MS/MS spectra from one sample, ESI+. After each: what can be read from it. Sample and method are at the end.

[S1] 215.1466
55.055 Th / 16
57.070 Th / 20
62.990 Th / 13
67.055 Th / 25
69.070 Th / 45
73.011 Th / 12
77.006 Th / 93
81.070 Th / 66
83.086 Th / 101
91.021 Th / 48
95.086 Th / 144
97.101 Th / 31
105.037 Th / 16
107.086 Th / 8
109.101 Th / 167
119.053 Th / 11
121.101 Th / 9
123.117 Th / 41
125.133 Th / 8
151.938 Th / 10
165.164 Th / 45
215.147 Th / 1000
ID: C12H23OS+; most likely C12H22OS as [M+H]+. No structure assigned. Retention 198 s.
Peak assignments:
  55.055: C4H7+ (loss of C8H16OS)
  57.070: C4H9+ (loss of C8H14OS)
  62.990: CH3OS+ (loss of C11H20)
  67.055: C5H7+ (loss of C7H16OS)
  69.070: C5H9+ (loss of C7H14OS)
  73.011: C3H5S+ (loss of C9H18O)
  77.006: C2H5OS+ (loss of C10H18)
  81.070: C6H9+ (loss of C6H14OS)
  83.086: C6H11+ (loss of C6H12OS)
  91.021: C3H7OS+ (loss of C9H16)
  95.086: C7H11+ (loss of C5H12OS)
  97.101: C7H13+ (loss of C5H10OS)
  105.037: C4H9OS+ (loss of C8H14)
  107.086: C8H11+ (loss of C4H12OS)
  109.101: C8H13+ (loss of C4H10OS)
  119.053: C5H11OS+ (loss of C7H12)
  121.101: C9H13+ (loss of C3H10OS)
  123.117: C9H15+ (loss of C3H8OS)
  125.133: C9H17+ (loss of C3H6OS)
  165.164: C12H21+ (loss of H2OS)
  215.147: precursor

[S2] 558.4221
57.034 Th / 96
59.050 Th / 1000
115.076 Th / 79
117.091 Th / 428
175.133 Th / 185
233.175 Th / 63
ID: [M+NH4]+ of C27H56O10: PPG (9), CC(O)COC(C)COC(C)COC(C)COC(C)COC(C)COC(C)COC(C)COC(C)CO. Likely class: Organooxygen compounds. Retention 209 s.
Ranked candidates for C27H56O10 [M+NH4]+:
  97% PPG (9), CC(O)COC(C)COC(C)COC(C)COC(C)COC(C)COC(C)COC(C)COC(C)CO
  3% none of these
Peak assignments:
  57.034: C3H5O+
  59.050: C3H7O+
  115.076: C6H11O2+
  117.091: C6H13O2+
  175.133: C9H19O3+
  233.175: C12H25O4+

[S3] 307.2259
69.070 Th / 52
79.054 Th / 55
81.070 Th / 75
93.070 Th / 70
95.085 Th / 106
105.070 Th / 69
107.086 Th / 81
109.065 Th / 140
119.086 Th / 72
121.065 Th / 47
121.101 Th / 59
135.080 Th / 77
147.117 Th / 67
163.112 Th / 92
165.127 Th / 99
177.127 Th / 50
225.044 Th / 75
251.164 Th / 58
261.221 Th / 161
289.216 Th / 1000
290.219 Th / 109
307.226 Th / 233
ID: Ion formula C19H31O3+; adduct and structure open. Retention 212 s.
Peak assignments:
  69.070: C5H9+
  79.054: C6H7+
  81.070: C6H9+
  93.070: C7H9+
  95.085: C7H11+
  105.070: C8H9+
  107.086: C8H11+
  109.065: C7H9O+ (loss of C12H22O2)
  119.086: C9H11+ (loss of C10H20O3)
  121.065: C8H9O+ (loss of C11H22O2)
  121.101: C9H13+ (loss of C10H18O3)
  135.080: C9H11O+ (loss of C10H20O2)
  147.117: C11H15+ (loss of C8H16O3)
  163.112: C11H15O+ (loss of C8H16O2)
  165.127: C11H17O+ (loss of C8H14O2)
  177.127: C12H17O+ (loss of C7H14O2)
  251.164: C15H23O3+ (loss of C4H8)
  261.221: C18H29O+ (loss of CH2O2)
  289.216: C19H29O2+ (loss of H2O)
  307.226: precursor

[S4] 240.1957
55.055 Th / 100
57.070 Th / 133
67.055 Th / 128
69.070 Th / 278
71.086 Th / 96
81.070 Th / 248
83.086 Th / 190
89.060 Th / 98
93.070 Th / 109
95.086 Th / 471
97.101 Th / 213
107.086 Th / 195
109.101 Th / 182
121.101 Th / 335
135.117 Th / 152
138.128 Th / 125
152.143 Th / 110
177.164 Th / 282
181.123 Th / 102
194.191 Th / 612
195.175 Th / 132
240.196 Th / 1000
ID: Ion formula C14H26NO2+; adduct and structure open. Retention 195 s.
Peak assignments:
  55.055: C4H7+ (loss of C10H19NO2)
  57.070: C4H9+ (loss of C10H17NO2)
  67.055: C5H7+ (loss of C9H19NO2)
  69.070: C5H9+ (loss of C9H17NO2)
  71.086: C5H11+ (loss of C9H15NO2)
  81.070: C6H9+ (loss of C8H17NO2)
  83.086: C6H11+ (loss of C8H15NO2)
  93.070: C7H9+ (loss of C7H17NO2)
  95.086: C7H11+ (loss of C7H15NO2)
  97.101: C7H13+ (loss of C7H13NO2)
  107.086: C8H11+ (loss of C6H15NO2)
  109.101: C8H13+ (loss of C6H13NO2)
  121.101: C9H13+ (loss of C5H13NO2)
  135.117: C10H15+ (loss of C4H11NO2)
  138.128: C9H16N+ (loss of C5H10O2)
  152.143: C10H18N+ (loss of C4H8O2)
  177.164: C13H21+ (loss of CH5NO2)
  181.123: C11H17O2+ (loss of C3H9N)
  194.191: C13H24N+ (loss of CH2O2)
  195.175: C13H23O+ (loss of CH3NO)
  240.196: precursor

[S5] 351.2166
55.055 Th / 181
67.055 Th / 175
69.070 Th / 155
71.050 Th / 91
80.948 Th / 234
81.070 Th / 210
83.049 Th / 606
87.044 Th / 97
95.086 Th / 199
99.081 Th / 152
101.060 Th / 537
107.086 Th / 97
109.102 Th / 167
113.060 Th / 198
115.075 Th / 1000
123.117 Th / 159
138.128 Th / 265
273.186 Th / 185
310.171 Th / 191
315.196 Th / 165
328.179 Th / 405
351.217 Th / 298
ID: Ion formula C20H31O5+; adduct and structure open. Retention 208 s.
Peak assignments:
  55.055: C4H7+
  67.055: C5H7+
  69.070: C5H9+
  71.050: C4H7O+
  81.070: C6H9+
  83.049: C5H7O+
  87.044: C4H7O2+
  95.086: C7H11+
  99.081: C6H11O+
  101.060: C5H9O2+
  107.086: C8H11+
  109.102: C8H13+
  113.060: C6H9O2+
  115.075: C6H11O2+
  123.117: C9H15+
  273.186: C18H25O2+ (loss of C2H6O3)
  315.196: C20H27O3+ (loss of 2 H2O)
  351.217: precursor

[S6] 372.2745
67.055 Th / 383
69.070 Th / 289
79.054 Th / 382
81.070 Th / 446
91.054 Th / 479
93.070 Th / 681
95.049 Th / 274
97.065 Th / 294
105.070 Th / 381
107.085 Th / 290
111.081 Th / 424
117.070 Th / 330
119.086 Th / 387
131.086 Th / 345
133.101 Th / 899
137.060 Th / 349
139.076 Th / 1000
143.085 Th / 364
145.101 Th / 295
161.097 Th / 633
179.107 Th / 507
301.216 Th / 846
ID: C20H38NO5+; most likely C20H34O5 as [M+NH4]+. No structure assigned. Likely class: Fatty Acyls. Retention 202 s.
Ranked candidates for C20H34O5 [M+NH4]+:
  35% 13,14-dihydro-15-keto-PGF2alpha (LMFA03010027), CCCCCC(=O)CCC1C(O)CC(O)C1CC=CCCCC(=O)O
  65% none of these
Peak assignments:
  67.055: C5H7+
  69.070: C5H9+
  79.054: C6H7+
  81.070: C6H9+
  91.054: C7H7+
  93.070: C7H9+
  95.049: C6H7O+
  97.065: C6H9O+
  105.070: C8H9+
  107.085: C8H11+
  111.081: C7H11O+
  117.070: C9H9+
  119.086: C9H11+
  131.086: C10H11+
  133.101: C10H13+
  137.060: C8H9O2+
  139.076: C8H11O2+
  143.085: C11H11+
  145.101: C11H13+
  161.097: C11H13O+
  179.107: C11H15O2+ (loss of C9H23NO3)
  301.216: C20H29O2+ (loss of H9NO3)

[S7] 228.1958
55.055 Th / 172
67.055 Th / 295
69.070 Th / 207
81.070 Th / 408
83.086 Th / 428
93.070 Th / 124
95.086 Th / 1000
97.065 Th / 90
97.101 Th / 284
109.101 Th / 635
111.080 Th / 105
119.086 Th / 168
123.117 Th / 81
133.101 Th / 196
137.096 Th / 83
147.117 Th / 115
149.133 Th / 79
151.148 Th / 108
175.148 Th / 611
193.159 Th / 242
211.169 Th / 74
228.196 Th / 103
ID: Ion formula C13H26NO2+; adduct and structure open. Likely class: Fatty Acyls. Retention 199 s.
Peak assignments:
  55.055: C4H7+ (loss of C9H19NO2)
  67.055: C5H7+ (loss of C8H19NO2)
  69.070: C5H9+ (loss of C8H17NO2)
  81.070: C6H9+ (loss of C7H17NO2)
  83.086: C6H11+ (loss of C7H15NO2)
  93.070: C7H9+ (loss of C6H17NO2)
  95.086: C7H11+ (loss of C6H15NO2)
  97.065: C6H9O+ (loss of C7H17NO)
  97.101: C7H13+ (loss of C6H13NO2)
  109.101: C8H13+ (loss of C5H13NO2)
  111.080: C7H11O+ (loss of C6H15NO)
  119.086: C9H11+ (loss of C4H15NO2)
  123.117: C9H15+ (loss of C4H11NO2)
  133.101: C10H13+ (loss of C3H13NO2)
  147.117: C11H15+ (loss of C2H11NO2)
  149.133: C11H17+ (loss of C2H9NO2)
  151.148: C11H19+ (loss of C2H7NO2)
  175.148: C13H19+ (loss of 2 H2O + NH3)
  193.159: C13H21O+ (loss of H2O + NH3)
  211.169: C13H23O2+ (loss of NH3)
  228.196: precursor

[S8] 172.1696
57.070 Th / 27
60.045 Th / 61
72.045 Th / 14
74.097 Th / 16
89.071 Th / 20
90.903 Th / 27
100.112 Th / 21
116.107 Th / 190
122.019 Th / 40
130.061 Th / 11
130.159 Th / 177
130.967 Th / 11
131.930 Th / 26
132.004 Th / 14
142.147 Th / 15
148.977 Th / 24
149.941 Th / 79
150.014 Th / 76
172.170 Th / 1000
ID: C10H22NO+; most likely C10H21NO as [M+H]+. No structure assigned. Likely class: Carboxylic acids and derivatives. Retention 203 s.
Ranked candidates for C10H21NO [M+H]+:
  31% N,N-Dibutylacetamide, CCCCN(CCCC)C(C)=O
  69% none of these
Peak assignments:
  57.070: C4H9+ (loss of C6H13NO)
  60.045: C2H6NO+ (loss of C8H16)
  72.045: C3H6NO+ (loss of C7H16)
  74.097: C4H12N+ (loss of C6H10O)
  100.112: C6H14N+ (loss of C4H8O)
  116.107: C6H14NO+ (loss of C4H8)
  130.159: C8H20N+ (loss of C2H2O)
  172.170: precursor

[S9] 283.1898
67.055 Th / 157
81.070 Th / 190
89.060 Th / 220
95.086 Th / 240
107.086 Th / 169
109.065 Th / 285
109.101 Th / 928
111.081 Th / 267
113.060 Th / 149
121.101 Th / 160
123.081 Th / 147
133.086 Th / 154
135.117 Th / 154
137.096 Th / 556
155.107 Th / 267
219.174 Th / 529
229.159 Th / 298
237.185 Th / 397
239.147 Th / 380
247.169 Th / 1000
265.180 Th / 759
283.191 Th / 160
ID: Ion formula C16H27O4+; adduct and structure open. Retention 206 s.
Peak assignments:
  67.055: C5H7+
  81.070: C6H9+
  95.086: C7H11+ (loss of C9H16O4)
  107.086: C8H11+ (loss of C8H16O4)
  109.065: C7H9O+ (loss of C9H18O3)
  109.101: C8H13+ (loss of C8H14O4)
  111.081: C7H11O+ (loss of C9H16O3)
  113.060: C6H9O2+ (loss of C10H18O2)
  121.101: C9H13+ (loss of C7H14O4)
  123.081: C8H11O+ (loss of C8H16O3)
  135.117: C10H15+ (loss of C6H12O4)
  137.096: C9H13O+ (loss of C7H14O3)
  155.107: C9H15O2+ (loss of C7H12O2)
  219.174: C15H23O+ (loss of CH2O2 + H2O)
  229.159: C16H21O+ (loss of 3 H2O)
  237.185: C15H25O2+ (loss of CH2O2)
  247.169: C16H23O2+ (loss of 2 H2O)
  265.180: C16H25O3+ (loss of H2O)
  283.191: precursor

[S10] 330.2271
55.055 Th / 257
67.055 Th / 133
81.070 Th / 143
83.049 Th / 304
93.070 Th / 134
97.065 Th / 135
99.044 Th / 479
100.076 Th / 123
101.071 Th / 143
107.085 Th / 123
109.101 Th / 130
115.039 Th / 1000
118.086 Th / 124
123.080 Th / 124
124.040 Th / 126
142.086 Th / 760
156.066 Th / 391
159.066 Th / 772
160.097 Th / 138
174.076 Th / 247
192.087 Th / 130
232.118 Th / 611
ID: Ion formula C17H32NO5+; adduct and structure open. Retention 204 s.
Peak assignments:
  55.055: C4H7+
  67.055: C5H7+
  81.070: C6H9+
  83.049: C5H7O+
  93.070: C7H9+
  97.065: C6H9O+
  99.044: C5H7O2+
  100.076: C5H10NO+
  107.085: C8H11+
  109.101: C8H13+
  115.039: C5H7O3+
  118.086: C5H12NO2+
  123.080: C8H11O+
  124.040: C6H6NO2+
  142.086: C7H12NO2+ (loss of C10H20O3)
  156.066: C7H10NO3+ (loss of C10H22O2)
  159.066: C7H11O4+ (loss of C10H21NO)
  160.097: C7H14NO3+ (loss of C10H18O2)
  174.076: C7H12NO4+ (loss of C10H20O)
  192.087: C7H14NO5+ (loss of C10H18)
  232.118: C10H18NO5+ (loss of C7H14)

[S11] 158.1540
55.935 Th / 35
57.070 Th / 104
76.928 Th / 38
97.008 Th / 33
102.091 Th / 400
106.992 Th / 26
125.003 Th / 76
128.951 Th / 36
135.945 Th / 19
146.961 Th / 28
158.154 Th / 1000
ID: Ion formula C9H20NO+; adduct and structure open. Retention 196 s.
Peak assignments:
  57.070: C4H9+ (loss of C5H11NO)
  102.091: C5H12NO+ (loss of C4H8)
  158.154: precursor

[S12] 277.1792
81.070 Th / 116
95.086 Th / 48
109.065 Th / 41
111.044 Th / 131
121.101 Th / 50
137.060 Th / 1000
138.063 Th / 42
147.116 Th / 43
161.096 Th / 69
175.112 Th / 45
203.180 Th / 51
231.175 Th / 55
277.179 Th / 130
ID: Ion formula C17H25O3+; adduct and structure open. Retention 210 s.
Peak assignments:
  81.070: C6H9+ (loss of C11H16O3)
  95.086: C7H11+ (loss of C10H14O3)
  109.065: C7H9O+ (loss of C10H16O2)
  111.044: C6H7O2+ (loss of C11H18O)
  121.101: C9H13+ (loss of C8H12O3)
  137.060: C8H9O2+ (loss of C9H16O)
  147.116: C11H15+ (loss of C6H10O3)
  161.096: C11H13O+ (loss of C6H12O2)
  175.112: C12H15O+ (loss of C5H10O2)
  203.180: C15H23+ (loss of C2H2O3)
  231.175: C16H23O+ (loss of CH2O2)
  277.179: precursor

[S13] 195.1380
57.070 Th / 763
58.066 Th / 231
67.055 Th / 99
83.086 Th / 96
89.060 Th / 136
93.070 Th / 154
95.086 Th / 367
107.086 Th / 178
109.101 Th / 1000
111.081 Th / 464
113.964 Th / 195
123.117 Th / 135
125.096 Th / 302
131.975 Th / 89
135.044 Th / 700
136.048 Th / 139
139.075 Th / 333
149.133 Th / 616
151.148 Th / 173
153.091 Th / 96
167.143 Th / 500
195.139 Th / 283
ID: Ion formula C12H19O2+; adduct and structure open. Retention 203 s.
Peak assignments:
  57.070: C4H9+ (loss of C8H10O2)
  67.055: C5H7+ (loss of C7H12O2)
  83.086: C6H11+ (loss of C6H8O2)
  93.070: C7H9+ (loss of C5H10O2)
  95.086: C7H11+ (loss of C5H8O2)
  107.086: C8H11+ (loss of C4H8O2)
  109.101: C8H13+ (loss of C4H6O2)
  111.081: C7H11O+ (loss of C5H8O)
  123.117: C9H15+ (loss of C3H4O2)
  125.096: C8H13O+ (loss of C4H6O)
  139.075: C8H11O2+ (loss of C4H8)
  149.133: C11H17+ (loss of CH2O2)
  151.148: C11H19+ (loss of CO2)
  153.091: C9H13O2+ (loss of C3H6)
  167.143: C11H19O+ (loss of CO)
  195.139: precursor

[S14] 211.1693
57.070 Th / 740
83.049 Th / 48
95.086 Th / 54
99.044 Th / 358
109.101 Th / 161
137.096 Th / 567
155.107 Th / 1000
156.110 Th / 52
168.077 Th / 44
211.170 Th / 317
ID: C13H23O2+; most likely C13H22O2 as [M+H]+. No structure assigned. Retention 205 s.
Peak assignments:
  57.070: C4H9+ (loss of C9H14O2)
  83.049: C5H7O+ (loss of C8H16O)
  95.086: C7H11+ (loss of C6H12O2)
  99.044: C5H7O2+ (loss of C8H16)
  109.101: C8H13+ (loss of C5H10O2)
  137.096: C9H13O+ (loss of C4H10O)
  155.107: C9H15O2+ (loss of C4H8)
  211.170: precursor

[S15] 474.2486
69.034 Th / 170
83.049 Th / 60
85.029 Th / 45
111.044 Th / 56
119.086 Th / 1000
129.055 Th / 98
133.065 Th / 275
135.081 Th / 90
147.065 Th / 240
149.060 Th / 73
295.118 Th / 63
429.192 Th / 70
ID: No annotation. Retention 210 s.

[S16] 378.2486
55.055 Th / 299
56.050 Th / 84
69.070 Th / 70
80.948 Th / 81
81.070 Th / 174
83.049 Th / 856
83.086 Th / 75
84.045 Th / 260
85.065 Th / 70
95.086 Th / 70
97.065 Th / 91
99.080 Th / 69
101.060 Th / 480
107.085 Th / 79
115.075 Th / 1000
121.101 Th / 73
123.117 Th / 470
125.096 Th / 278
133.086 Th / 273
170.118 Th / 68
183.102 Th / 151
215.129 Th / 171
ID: Ion formula C18H36NO7+; adduct and structure open. Retention 209 s.
Peak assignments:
  55.055: C4H7+
  69.070: C5H9+
  81.070: C6H9+
  83.049: C5H7O+
  83.086: C6H11+
  85.065: C5H9O+
  95.086: C7H11+
  97.065: C6H9O+
  99.080: C6H11O+
  101.060: C5H9O2+
  107.085: C8H11+
  115.075: C6H11O2+
  121.101: C9H13+
  123.117: C9H15+
  125.096: C8H13O+
  133.086: C6H13O3+
  170.118: C9H16NO2+
  183.102: C10H15O3+ (loss of C8H21NO4)
  215.129: C11H19O4+ (loss of C7H17NO3)

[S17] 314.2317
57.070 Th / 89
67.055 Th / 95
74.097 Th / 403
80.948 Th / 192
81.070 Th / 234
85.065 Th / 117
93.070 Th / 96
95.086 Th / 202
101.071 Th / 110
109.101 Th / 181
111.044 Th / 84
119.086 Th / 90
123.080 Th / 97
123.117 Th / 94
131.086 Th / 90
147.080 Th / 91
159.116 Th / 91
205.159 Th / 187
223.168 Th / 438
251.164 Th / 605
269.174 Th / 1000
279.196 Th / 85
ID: Ion formula C17H32NO4+; adduct and structure open. Retention 205 s.
Peak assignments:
  57.070: C4H9+
  67.055: C5H7+
  81.070: C6H9+
  85.065: C5H9O+
  93.070: C7H9+
  95.086: C7H11+
  109.101: C8H13+
  111.044: C6H7O2+
  119.086: C9H11+ (loss of C8H21NO4)
  123.080: C8H11O+ (loss of C9H21NO3)
  123.117: C9H15+ (loss of C8H17NO4)
  131.086: C10H11+ (loss of C7H21NO4)
  147.080: C10H11O+ (loss of C7H21NO3)
  159.116: C12H15+ (loss of C5H17NO4)
  205.159: C14H21O+ (loss of C3H11NO3)
  223.168: C14H23O2+ (loss of C3H9NO2)
  251.164: C15H23O3+ (loss of C2H9NO)
  269.174: C15H25O4+ (loss of C2H7N)
  279.196: C17H27O3+ (loss of H2O + NH3)

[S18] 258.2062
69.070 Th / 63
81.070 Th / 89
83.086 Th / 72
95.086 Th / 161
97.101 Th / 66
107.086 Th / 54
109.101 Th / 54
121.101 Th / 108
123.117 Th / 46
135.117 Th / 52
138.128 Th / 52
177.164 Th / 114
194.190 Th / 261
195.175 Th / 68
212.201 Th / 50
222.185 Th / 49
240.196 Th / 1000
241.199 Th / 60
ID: C14H28NO3+; most likely C14H27NO3 as [M+H]+. No structure assigned. Likely class: Fatty Acyls. Retention 195 s.
Ranked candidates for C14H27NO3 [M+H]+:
  12% 14-amino-14-oxotetradecanoic acid, NC(=O)CCCCCCCCCCCCC(=O)O (in silico)
  6% 14-amino-7-oxotetradecanoic acid, NCCCCCCCC(=O)CCCCCC(=O)O
  82% none of these
Peak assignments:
  69.070: C5H9+ (loss of C9H19NO3)
  81.070: C6H9+ (loss of C8H19NO3)
  83.086: C6H11+ (loss of C8H17NO3)
  95.086: C7H11+ (loss of C7H17NO3)
  97.101: C7H13+ (loss of C7H15NO3)
  107.086: C8H11+ (loss of C6H17NO3)
  109.101: C8H13+ (loss of C6H15NO3)
  121.101: C9H13+ (loss of C5H15NO3)
  123.117: C9H15+ (loss of C5H13NO3)
  135.117: C10H15+ (loss of C4H13NO3)
  138.128: C9H16N+ (loss of C5H12O3)
  177.164: C13H21+ (loss of CH7NO3)
  194.190: C13H24N+ (loss of CH2O2 + H2O)
  195.175: C13H23O+ (loss of CH5NO2)
  212.201: C13H26NO+ (loss of CH2O2)
  222.185: C14H24NO+ (loss of 2 H2O)
  240.196: C14H26NO2+ (loss of H2O)

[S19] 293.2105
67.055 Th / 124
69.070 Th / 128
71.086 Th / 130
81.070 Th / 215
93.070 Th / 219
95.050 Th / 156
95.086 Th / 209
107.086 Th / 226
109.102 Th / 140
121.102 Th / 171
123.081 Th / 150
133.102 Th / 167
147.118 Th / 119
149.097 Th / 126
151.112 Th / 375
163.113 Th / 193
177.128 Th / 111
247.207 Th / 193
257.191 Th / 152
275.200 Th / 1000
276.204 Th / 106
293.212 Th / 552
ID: Ion formula C18H29O3+; adduct and structure open. Likely class: Fatty Acyls. Retention 196 s.
Peak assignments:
  67.055: C5H7+
  69.070: C5H9+
  71.086: C5H11+
  81.070: C6H9+
  93.070: C7H9+
  95.050: C6H7O+ (loss of C12H22O2)
  95.086: C7H11+ (loss of C11H18O3)
  107.086: C8H11+ (loss of C10H18O3)
  109.102: C8H13+ (loss of C10H16O3)
  121.102: C9H13+ (loss of C9H16O3)
  123.081: C8H11O+ (loss of C10H18O2)
  133.102: C10H13+ (loss of C8H16O3)
  147.118: C11H15+ (loss of C7H14O3)
  149.097: C10H13O+ (loss of C8H16O2)
  151.112: C10H15O+ (loss of C8H14O2)
  163.113: C11H15O+ (loss of C7H14O2)
  177.128: C12H17O+ (loss of C6H12O2)
  247.207: C17H27O+ (loss of CH2O2)
  257.191: C18H25O+ (loss of 2 H2O)
  275.200: C18H27O2+ (loss of H2O)
  293.212: precursor

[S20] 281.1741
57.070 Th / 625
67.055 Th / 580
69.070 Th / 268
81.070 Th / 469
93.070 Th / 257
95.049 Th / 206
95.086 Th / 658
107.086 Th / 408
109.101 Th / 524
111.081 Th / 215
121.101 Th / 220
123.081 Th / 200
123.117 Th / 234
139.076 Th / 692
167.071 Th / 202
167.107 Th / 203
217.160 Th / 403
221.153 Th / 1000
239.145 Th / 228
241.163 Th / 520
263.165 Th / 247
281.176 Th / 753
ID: Ion formula C16H25O4+; adduct and structure open. Retention 213 s.
Peak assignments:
  57.070: C4H9+
  67.055: C5H7+
  69.070: C5H9+
  81.070: C6H9+
  93.070: C7H9+ (loss of C9H16O4)
  95.049: C6H7O+ (loss of C10H18O3)
  95.086: C7H11+ (loss of C9H14O4)
  107.086: C8H11+ (loss of C8H14O4)
  109.101: C8H13+ (loss of C8H12O4)
  111.081: C7H11O+ (loss of C9H14O3)
  121.101: C9H13+ (loss of C7H12O4)
  123.081: C8H11O+ (loss of C8H14O3)
  123.117: C9H15+ (loss of C7H10O4)
  139.076: C8H11O2+ (loss of C8H14O2)
  167.071: C9H11O3+ (loss of C7H14O)
  167.107: C10H15O2+ (loss of C6H10O2)
  217.160: C15H21O+ (loss of CH2O2 + H2O)
  221.153: C14H21O2+ (loss of C2H4O2)
  263.165: C16H23O3+ (loss of H2O)
  281.176: precursor

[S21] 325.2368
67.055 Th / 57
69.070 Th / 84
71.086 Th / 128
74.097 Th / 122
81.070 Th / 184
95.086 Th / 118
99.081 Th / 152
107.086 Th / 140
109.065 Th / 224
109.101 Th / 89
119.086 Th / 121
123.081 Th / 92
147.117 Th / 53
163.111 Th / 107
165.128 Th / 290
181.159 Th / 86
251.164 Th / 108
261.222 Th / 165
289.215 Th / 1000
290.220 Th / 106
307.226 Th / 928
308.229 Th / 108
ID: C19H33O4+; most likely C19H32O4 as [M+H]+. No structure assigned. Retention 212 s.
Peak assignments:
  67.055: C5H7+
  69.070: C5H9+
  71.086: C5H11+
  81.070: C6H9+
  95.086: C7H11+
  99.081: C6H11O+
  107.086: C8H11+
  109.065: C7H9O+
  109.101: C8H13+
  119.086: C9H11+
  123.081: C8H11O+
  147.117: C11H15+ (loss of C8H18O4)
  163.111: C11H15O+ (loss of C8H18O3)
  165.128: C11H17O+ (loss of C8H16O3)
  181.159: C12H21O+ (loss of C7H12O3)
  251.164: C15H23O3+ (loss of C4H10O)
  261.222: C18H29O+ (loss of CH2O2 + H2O)
  289.215: C19H29O2+ (loss of 2 H2O)
  307.226: C19H31O3+ (loss of H2O)

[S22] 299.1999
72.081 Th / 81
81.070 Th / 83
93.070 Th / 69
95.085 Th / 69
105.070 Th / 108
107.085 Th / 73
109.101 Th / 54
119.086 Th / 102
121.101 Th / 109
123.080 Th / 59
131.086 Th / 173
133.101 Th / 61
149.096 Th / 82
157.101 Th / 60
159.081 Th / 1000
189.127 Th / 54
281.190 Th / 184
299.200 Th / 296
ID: Ion formula C20H27O2+; adduct and structure open. Retention 199 s.
Peak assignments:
  81.070: C6H9+
  93.070: C7H9+
  95.085: C7H11+
  105.070: C8H9+ (loss of C12H18O2)
  107.085: C8H11+ (loss of C12H16O2)
  109.101: C8H13+ (loss of C12H14O2)
  119.086: C9H11+ (loss of C11H16O2)
  121.101: C9H13+ (loss of C11H14O2)
  123.080: C8H11O+ (loss of C12H16O)
  131.086: C10H11+ (loss of C10H16O2)
  133.101: C10H13+ (loss of C10H14O2)
  149.096: C10H13O+ (loss of C10H14O)
  157.101: C12H13+ (loss of C8H14O2)
  159.081: C11H11O+ (loss of C9H16O)
  189.127: C13H17O+ (loss of C7H10O)
  281.190: C20H25O+ (loss of H2O)
  299.200: precursor

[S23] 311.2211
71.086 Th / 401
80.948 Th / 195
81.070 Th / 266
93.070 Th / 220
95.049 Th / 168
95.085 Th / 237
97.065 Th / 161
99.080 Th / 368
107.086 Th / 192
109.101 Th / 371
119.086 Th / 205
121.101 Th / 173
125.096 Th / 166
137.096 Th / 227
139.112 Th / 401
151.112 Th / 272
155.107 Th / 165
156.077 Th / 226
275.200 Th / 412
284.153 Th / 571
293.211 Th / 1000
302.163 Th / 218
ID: Ion formula C18H31O4+; adduct and structure open. Retention 196 s.
Peak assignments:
  71.086: C5H11+
  81.070: C6H9+
  93.070: C7H9+
  95.049: C6H7O+
  95.085: C7H11+
  97.065: C6H9O+
  99.080: C6H11O+
  107.086: C8H11+
  109.101: C8H13+
  119.086: C9H11+ (loss of C9H20O4)
  121.101: C9H13+ (loss of C9H18O4)
  125.096: C8H13O+ (loss of C10H18O3)
  137.096: C9H13O+ (loss of C9H18O3)
  139.112: C9H15O+ (loss of C9H16O3)
  151.112: C10H15O+ (loss of C8H16O3)
  155.107: C9H15O2+ (loss of C9H16O2)
  275.200: C18H27O2+ (loss of 2 H2O)
  293.211: C18H29O3+ (loss of H2O)

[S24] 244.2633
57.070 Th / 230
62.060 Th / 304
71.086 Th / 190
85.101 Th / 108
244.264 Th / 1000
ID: C15H34NO+; most likely C15H33NO as [M+H]+. No structure assigned. Retention 213 s.
Ranked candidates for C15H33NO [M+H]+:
  16% 2-(tridecan-2-ylamino)ethanol, CCCCCCCCCCCC(C)NCCO
  84% none of these
Peak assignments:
  57.070: C4H9+ (loss of C11H25NO)
  62.060: C2H8NO+ (loss of C13H26)
  71.086: C5H11+ (loss of C10H23NO)
  85.101: C6H13+ (loss of C9H21NO)
  244.264: precursor

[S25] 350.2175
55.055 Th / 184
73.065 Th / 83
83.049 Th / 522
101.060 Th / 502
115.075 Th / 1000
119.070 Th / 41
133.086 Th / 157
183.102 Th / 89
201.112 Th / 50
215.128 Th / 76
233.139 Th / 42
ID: C16H32NO7+; most likely C16H28O7 as [M+NH4]+. No structure assigned. Retention 211 s.
Peak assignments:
  55.055: C4H7+
  73.065: C4H9O+
  83.049: C5H7O+
  101.060: C5H9O2+
  115.075: C6H11O2+
  119.070: C5H11O3+
  133.086: C6H13O3+
  183.102: C10H15O3+ (loss of C6H17NO4)
  201.112: C10H17O4+ (loss of C6H15NO3)
  215.128: C11H19O4+ (loss of C5H13NO3)
  233.139: C11H21O5+ (loss of C5H11NO2)

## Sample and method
Source given for the study: environmental samples
Instrument: Q Exactive
Preparation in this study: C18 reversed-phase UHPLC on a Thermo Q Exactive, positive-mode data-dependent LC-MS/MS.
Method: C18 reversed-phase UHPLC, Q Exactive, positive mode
Title: EMP 500 Metabolomics
MassIVE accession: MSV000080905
